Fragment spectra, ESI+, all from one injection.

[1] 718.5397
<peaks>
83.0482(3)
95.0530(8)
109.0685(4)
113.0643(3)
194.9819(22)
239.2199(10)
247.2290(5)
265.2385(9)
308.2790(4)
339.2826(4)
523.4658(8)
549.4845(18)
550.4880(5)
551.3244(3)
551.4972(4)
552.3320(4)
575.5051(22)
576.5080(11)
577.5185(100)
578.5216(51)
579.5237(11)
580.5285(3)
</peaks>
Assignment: Fragments are those of a phosphatidylethanolamine. Mass fits PE 34:1, C39H76NO8P, as [M+H]+. Observed at 7.0 min.
Peaks:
  m/z 575.5051 C37H67O4+
  m/z 577.5185 C37H69O4+

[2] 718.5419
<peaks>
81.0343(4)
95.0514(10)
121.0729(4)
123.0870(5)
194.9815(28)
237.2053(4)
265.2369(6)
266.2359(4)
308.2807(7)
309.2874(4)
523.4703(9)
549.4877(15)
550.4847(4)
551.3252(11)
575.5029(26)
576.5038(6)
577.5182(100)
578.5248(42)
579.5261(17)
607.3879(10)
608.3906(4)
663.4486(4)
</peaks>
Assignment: Lipid: PE 34:1 (C39H76NO8P, [M+H]+). Observed at 7.1 min.
Peaks:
  m/z 523.4703 C33H63O4+
  m/z 549.4877 C35H65O4+
  m/z 550.4847 C34H64NO4+
  m/z 575.5029 C37H67O4+
  m/z 577.5182 C37H69O4+

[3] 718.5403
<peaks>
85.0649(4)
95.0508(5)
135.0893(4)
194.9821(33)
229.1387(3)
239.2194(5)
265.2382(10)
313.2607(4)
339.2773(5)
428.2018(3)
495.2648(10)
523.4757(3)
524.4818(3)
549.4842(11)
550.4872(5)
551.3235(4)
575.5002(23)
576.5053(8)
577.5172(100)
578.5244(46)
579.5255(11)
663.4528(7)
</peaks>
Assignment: Level 3: PE 34:1 | C39H76NO8P | [M+H]+. Observed at 7.1 min.
Peaks:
  m/z 577.5172 C37H69O4+

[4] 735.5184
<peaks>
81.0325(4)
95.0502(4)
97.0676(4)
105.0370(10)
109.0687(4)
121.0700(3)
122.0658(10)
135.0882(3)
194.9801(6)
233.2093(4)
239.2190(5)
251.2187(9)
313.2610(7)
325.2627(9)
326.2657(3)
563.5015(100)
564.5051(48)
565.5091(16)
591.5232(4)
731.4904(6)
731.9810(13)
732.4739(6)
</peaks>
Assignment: Ion C39H76O10P+, likely [M+H]+ of C39H75O10P; structure open. Likely class: Glycerophospholipids. Observed at 6.6 min.
Peaks:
  m/z 563.5015 C36H67O4+

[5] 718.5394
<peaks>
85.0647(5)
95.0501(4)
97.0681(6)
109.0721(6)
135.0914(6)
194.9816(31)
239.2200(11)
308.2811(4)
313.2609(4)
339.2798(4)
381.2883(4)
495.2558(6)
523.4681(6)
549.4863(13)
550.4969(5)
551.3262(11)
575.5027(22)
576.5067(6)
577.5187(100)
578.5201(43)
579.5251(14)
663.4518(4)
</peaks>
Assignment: phosphatidylethanolamine; PE 34:1; C39H76NO8P; [M+H]+. Observed at 7.1 min.
Peaks:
  m/z 85.0647 C5H9O+
  m/z 95.0501 C6H7O+
  m/z 549.4863 C35H65O4+
  m/z 575.5027 C37H67O4+
  m/z 577.5187 C37H69O4+

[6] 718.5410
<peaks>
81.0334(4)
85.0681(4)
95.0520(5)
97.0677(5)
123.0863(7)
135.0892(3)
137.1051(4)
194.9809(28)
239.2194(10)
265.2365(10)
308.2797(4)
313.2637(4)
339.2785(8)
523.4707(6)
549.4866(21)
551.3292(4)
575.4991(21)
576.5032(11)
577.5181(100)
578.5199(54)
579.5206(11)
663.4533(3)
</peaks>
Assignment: [M+H]+ of PE 34:1, C39H76NO8P (rule-based lipid annotation). Observed at 7.0 min.
Peaks:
  m/z 523.4707 C33H63O4+
  m/z 549.4866 C35H65O4+
  m/z 577.5181 C37H69O4+

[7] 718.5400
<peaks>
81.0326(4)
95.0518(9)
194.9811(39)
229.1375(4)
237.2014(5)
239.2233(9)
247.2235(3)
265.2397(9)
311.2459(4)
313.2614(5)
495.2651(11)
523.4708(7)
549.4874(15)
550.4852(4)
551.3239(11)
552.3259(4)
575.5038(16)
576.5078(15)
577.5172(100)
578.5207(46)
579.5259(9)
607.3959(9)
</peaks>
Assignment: Fragments are those of a phosphatidylethanolamine. Mass fits PE 34:1, C39H76NO8P, as [M+H]+. Observed at 7.1 min.
Peaks:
  m/z 523.4708 C33H63O4+
  m/z 549.4874 C35H65O4+
  m/z 575.5038 C37H67O4+
  m/z 577.5172 C37H69O4+

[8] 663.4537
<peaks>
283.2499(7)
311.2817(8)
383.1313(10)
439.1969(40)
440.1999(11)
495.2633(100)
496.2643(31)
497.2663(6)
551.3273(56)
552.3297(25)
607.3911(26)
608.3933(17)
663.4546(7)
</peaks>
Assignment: [M+H]+, C42H63O4P, CC(C)(C)c1cc(C(C)(C)C)ccc1OP(=O)(Oc1ccc(C(C)(C)C)cc1C(C)(C)C)Oc1ccc(C(C)(C)C)cc1C(C)(C)C, Tris(2,4-di-tert-butylphenyl)phosphate [level 2]. Observed at 7.1 min.
Peaks:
  m/z 551.3273 C34H48O4P+
  m/z 607.3911 C38H56O4P+ loss of C4H8
  m/z 663.4546 C42H64O4P+ (precursor)

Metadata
Source given for the study: Skin microbe isolates
Acquired on: impact HD
Sample metadata: extract: SPE HLB, 100% MeOH elution; material: culture extract of skin isolate; setting: human skin isolate; medium: TSB
Data set: Human Skin Microbiome Isolates
